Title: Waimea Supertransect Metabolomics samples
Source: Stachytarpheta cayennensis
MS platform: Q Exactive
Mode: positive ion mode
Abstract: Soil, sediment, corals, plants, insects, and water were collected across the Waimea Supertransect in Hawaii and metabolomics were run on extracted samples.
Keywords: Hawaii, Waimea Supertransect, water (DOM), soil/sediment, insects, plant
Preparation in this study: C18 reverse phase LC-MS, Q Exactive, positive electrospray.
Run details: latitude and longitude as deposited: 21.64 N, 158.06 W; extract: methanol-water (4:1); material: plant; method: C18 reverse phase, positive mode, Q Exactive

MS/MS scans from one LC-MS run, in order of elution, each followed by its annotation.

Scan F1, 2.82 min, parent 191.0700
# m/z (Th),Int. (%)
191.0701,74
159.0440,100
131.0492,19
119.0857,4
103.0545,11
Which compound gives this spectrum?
The ion is C11H11O3+. (p = 1.00).
Assigned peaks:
- 191.0701: precursor
- 159.0440: C10H7O2+ (CH4O lost)
- 131.0492: C9H7O+ (C2H4O2 lost)
- 119.0857: C9H11+ (C2O3 lost)
- 103.0545: C8H7+ (C3H4O3 lost)

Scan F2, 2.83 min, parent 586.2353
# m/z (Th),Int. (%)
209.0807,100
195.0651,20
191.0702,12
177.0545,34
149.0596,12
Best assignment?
Likely formula C23H36O16 ([M+NH4]+, ion C23H40NO16+). Likely class: Prenol lipids. (p = 0.99).
Candidates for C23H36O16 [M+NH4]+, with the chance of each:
- COC(=O)C1=COC(OC2OC(COC3OC(CO)C(O)C(O)C3O)C(O)C(O)C2O)C2C(C)(O)CCC12O (0.12)
- COC(=O)C1=COC(OC2OC(COC3OC(CO)C(O)C(O)C3O)C(O)C(O)C2O)C2C(C)C(O)CC12O (0.06)
- something else (0.82)
Assigned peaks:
- 209.0807: C11H13O4+
- 195.0651: C10H11O4+
- 191.0702: C11H11O3+
- 177.0545: C10H9O3+
- 149.0596: C9H9O2+

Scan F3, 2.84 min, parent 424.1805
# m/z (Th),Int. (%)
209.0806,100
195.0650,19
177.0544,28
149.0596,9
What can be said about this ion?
Likely formula C17H26O11 ([M+NH4]+, ion C17H30NO11+). Likely class: Prenol lipids. (p = 0.99).
Candidates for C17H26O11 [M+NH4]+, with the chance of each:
- Ipolamiide, COC(=O)C1=COC(OC2OC(CO)C(O)C(O)C2O)C2C(C)(O)CCC12O (0.29)
- 5,9-epi-penstemoside, COC(=O)C1=COC(OC2OC(CO)C(O)C(O)C2O)C2C(C)CC(O)C12O (0.06)
- Shanzhiside methyl ester, COC(=O)C1=COC(OC2OC(CO)C(O)C(O)C2O)C2C1C(O)CC2(C)O (0.06)
- something else (0.59)
Assigned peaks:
- 209.0806: C11H13O4+
- 195.0650: C10H11O4+
- 177.0544: C10H9O3+
- 149.0596: C9H9O2+

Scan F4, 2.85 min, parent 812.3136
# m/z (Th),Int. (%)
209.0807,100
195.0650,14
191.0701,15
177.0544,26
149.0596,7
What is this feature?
Unknown.

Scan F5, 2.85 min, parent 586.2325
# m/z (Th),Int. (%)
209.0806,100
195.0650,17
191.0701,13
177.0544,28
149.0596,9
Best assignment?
Likely formula C23H36O16 ([M+NH4]+, ion C23H40NO16+). Likely class: Prenol lipids. (p = 0.99).
Candidates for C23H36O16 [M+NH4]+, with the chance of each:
- COC(=O)C1=COC(OC2OC(COC3OC(CO)C(O)C(O)C3O)C(O)C(O)C2O)C2C(C)(O)CCC12O (0.12)
- COC(=O)C1=COC(OC2OC(COC3OC(CO)C(O)C(O)C3O)C(O)C(O)C2O)C2C(C)C(O)CC12O (0.06)
- something else (0.82)
Assigned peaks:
- 209.0806: C11H13O4+
- 195.0650: C10H11O4+
- 191.0701: C11H11O3+
- 177.0544: C10H9O3+
- 149.0596: C9H9O2+

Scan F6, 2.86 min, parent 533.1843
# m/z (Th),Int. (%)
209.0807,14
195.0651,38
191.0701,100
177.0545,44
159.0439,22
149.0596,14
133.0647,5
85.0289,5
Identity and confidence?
The ion is C23H33O14+. Likely class: Prenol lipids. (p = 1.00).
Candidates, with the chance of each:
- COC(=O)C1=COC(OC2OC(COC3OC(CO)C(O)C(O)C3O)C(O)C(O)C2O)C2C1C=CC2(C)O as [M+H-H2O]+ (in silico) (0.05)
- COC(=O)C1=COC(OC2OC(CO)C(O)C(O)C2O)C2C1C=CC2(C)OC1OC(CO)C(O)C(O)C1O as [M+H-H2O]+ (in silico) (0.04)
- COC(=O)C1=COC(OC2OC(COC(C)=O)C(O)C(O)C2O)C2C1C(OC(C)=O)CC2(C)OC(C)=O as [M+H]+ (0.03)
- something else (0.88)
Assigned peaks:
- 209.0807: C11H13O4+
- 195.0651: C10H11O4+
- 191.0701: C11H11O3+
- 177.0545: C10H9O3+
- 159.0439: C10H7O2+
- 149.0596: C9H9O2+
- 133.0647: C9H9O+
- 85.0289: C4H5O2+

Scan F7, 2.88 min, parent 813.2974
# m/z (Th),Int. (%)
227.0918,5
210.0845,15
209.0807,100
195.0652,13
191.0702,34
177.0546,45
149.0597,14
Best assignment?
Unknown.

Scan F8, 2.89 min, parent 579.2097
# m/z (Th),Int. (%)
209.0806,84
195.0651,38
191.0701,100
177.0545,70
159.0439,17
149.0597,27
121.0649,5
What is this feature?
The ion is C28H35O13+. Likely class: Prenol lipids. (p = 1.00).
Assigned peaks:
- 209.0806: C11H13O4+
- 195.0651: C10H11O4+
- 191.0701: C11H11O3+
- 177.0545: C10H9O3+
- 159.0439: C10H7O2+
- 149.0597: C9H9O2+
- 121.0649: C8H9O+

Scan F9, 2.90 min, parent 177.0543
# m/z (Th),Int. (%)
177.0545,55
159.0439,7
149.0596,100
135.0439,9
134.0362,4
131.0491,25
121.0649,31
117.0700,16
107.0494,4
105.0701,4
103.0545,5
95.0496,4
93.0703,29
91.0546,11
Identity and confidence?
The ion is C10H9O3+. Likely class: Benzofurans. (p = 1.00).
Assigned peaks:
- 177.0545: precursor
- 159.0439: C10H7O2+ (H2O lost)
- 149.0596: C9H9O2+ (CO lost)
- 135.0439: C8H7O2+ (C2H2O lost)
- 131.0491: C9H7O+ (CH2O2 lost)
- 121.0649: C8H9O+ (C2O2 lost)
- 107.0494: C7H7O+ (C3H2O2 lost)
- 105.0701: C8H9+ (C2O3 lost)
- 103.0545: C8H7+ (C2H2O3 lost)
- 95.0496: C6H7O+ (C4H2O2 lost)
- 93.0703: C7H9+ (C3O3 lost)
- 91.0546: C7H7+ (C3H2O3 lost)

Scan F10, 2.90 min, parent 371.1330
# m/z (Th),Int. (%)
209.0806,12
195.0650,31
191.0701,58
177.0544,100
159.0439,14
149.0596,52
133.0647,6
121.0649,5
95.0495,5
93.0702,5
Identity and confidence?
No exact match. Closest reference: Dehydrologanin, COC(=O)C1=COC(OC2OC(CO)C(O)C(O)C2O)C2C(C)C(=O)CC12 ([M+H]+ 389.1442), shifted by -18.0106 (-H2O). Ion formula C17H23O9+. The link is tentative.
Assigned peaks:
- 209.0806: C11H13O4+
- 195.0650: C10H11O4+
- 191.0701: C11H11O3+
- 177.0544: C10H9O3+
- 159.0439: C10H7O2+
- 149.0596: C9H9O2+
- 133.0647: C9H9O+
- 121.0649: C8H9O+

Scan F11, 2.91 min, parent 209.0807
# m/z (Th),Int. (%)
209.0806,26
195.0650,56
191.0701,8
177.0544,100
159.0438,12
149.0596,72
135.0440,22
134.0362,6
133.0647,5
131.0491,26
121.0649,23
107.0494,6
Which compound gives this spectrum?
The ion is C11H13O4+. Possibly formed in the source. (p = 1.00).
Assigned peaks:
- 209.0806: precursor
- 195.0650: C10H11O4+ (CH2 lost)
- 191.0701: C11H11O3+ (H2O lost)
- 177.0544: C10H9O3+ (CH4O lost)
- 159.0438: C10H7O2+ (CH6O2 lost)
- 149.0596: C9H9O2+ (C2H4O2 lost)
- 135.0440: C8H7O2+ (C3H6O2 lost)
- 133.0647: C9H9O+ (C2H4O3 lost)
- 131.0491: C9H7O+ (C2H6O3 lost)
- 121.0649: C8H9O+ (C3H4O3 lost)
- 107.0494: C7H7O+

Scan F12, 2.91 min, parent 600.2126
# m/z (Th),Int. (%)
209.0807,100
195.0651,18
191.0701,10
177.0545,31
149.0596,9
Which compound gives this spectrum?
The ion is C23H38NO17+. Likely class: Prenol lipids. (p = 1.00).
Assigned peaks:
- 209.0807: C11H13O4+
- 195.0651: C10H11O4+
- 191.0701: C11H11O3+
- 177.0545: C10H9O3+
- 149.0596: C9H9O2+

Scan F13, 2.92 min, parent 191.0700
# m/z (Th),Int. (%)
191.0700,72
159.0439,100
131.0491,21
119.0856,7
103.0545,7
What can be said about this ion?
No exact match. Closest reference: Sinapyl alcohol, COc1cc(C=CCO)cc(OC)c1O ([M+H-H2O]+ 193.0859), shifted by -2.0157 (-H2). Ion formula C11H11O3+. The scaffold is a hypothesis. May be an in-source fragment of F7.
Assigned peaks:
- 191.0700: precursor
- 159.0439: C10H7O2+ (CH4O lost)
- 131.0491: C9H7O+ (C2H4O2 lost)
- 119.0856: C9H11+ (C2O3 lost)
- 103.0545: C8H7+ (C3H4O3 lost)

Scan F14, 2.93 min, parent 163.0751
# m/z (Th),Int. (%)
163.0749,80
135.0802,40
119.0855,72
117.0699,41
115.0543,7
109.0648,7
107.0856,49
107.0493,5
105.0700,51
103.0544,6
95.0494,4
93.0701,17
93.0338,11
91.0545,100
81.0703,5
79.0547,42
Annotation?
The ion is C10H11O2+. (p = 1.00).
Assigned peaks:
- 163.0749: precursor
- 135.0802: C9H11O+ (CO lost)
- 119.0855: C9H11+ (CO2 lost)
- 117.0699: C9H9+ (CH2O2 lost)
- 115.0543: C9H7+ (CH4O2 lost)
- 109.0648: C7H9O+ (C3H2O lost)
- 107.0856: C8H11+ (C2O2 lost)
- 107.0493: C7H7O+ (C3H4O lost)
- 105.0700: C8H9+ (C2H2O2 lost)
- 103.0544: C8H7+ (C2H4O2 lost)
- 95.0494: C6H7O+ (C4H4O lost)
- 93.0701: C7H9+ (C3H2O2 lost)
- 93.0338: C6H5O+ (C4H6O lost)
- 91.0545: C7H7+ (C3H4O2 lost)
- 81.0703: C6H9+ (C4H2O2 lost)
- 79.0547: C6H7+ (C4H4O2 lost)

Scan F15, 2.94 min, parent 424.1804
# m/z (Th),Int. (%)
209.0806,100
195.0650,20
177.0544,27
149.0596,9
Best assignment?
Likely formula C17H26O11 ([M+NH4]+, ion C17H30NO11+). Likely class: Prenol lipids. (p = 0.99).
Candidates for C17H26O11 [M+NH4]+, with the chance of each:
- Ipolamiide, COC(=O)C1=COC(OC2OC(CO)C(O)C(O)C2O)C2C(C)(O)CCC12O (0.29)
- 5,9-epi-penstemoside, COC(=O)C1=COC(OC2OC(CO)C(O)C(O)C2O)C2C(C)CC(O)C12O (0.06)
- Shanzhiside methyl ester, COC(=O)C1=COC(OC2OC(CO)C(O)C(O)C2O)C2C1C(O)CC2(C)O (0.06)
- something else (0.59)
Assigned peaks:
- 209.0806: C11H13O4+
- 195.0650: C10H11O4+
- 177.0544: C10H9O3+
- 149.0596: C9H9O2+

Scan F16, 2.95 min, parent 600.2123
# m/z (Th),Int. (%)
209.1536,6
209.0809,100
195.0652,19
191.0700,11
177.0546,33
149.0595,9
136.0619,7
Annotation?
The ion is C23H38NO17+. Likely class: Prenol lipids. (p = 1.00).
Assigned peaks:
- 209.1536: C13H21O2+
- 209.0809: C11H13O4+
- 195.0652: C10H11O4+
- 191.0700: C11H11O3+
- 177.0546: C10H9O3+
- 149.0595: C9H9O2+

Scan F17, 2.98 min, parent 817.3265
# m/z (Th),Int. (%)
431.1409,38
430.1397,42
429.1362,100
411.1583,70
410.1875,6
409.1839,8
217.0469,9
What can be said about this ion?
Not annotated.

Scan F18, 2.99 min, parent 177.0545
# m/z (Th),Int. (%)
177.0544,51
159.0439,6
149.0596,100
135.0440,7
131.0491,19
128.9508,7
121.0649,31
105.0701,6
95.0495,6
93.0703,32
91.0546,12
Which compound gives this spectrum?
The ion is C10H9O3+. Likely class: Benzofurans. (p = 1.00).
Assigned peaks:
- 177.0544: precursor
- 159.0439: C10H7O2+ (H2O lost)
- 149.0596: C9H9O2+ (CO lost)
- 135.0440: C8H7O2+ (C2H2O lost)
- 131.0491: C9H7O+ (CH2O2 lost)
- 121.0649: C8H9O+ (C2O2 lost)
- 105.0701: C8H9+ (C2O3 lost)
- 95.0495: C6H7O+ (C4H2O2 lost)
- 93.0703: C7H9+ (C3O3 lost)
- 91.0546: C7H7+ (C3H2O3 lost)
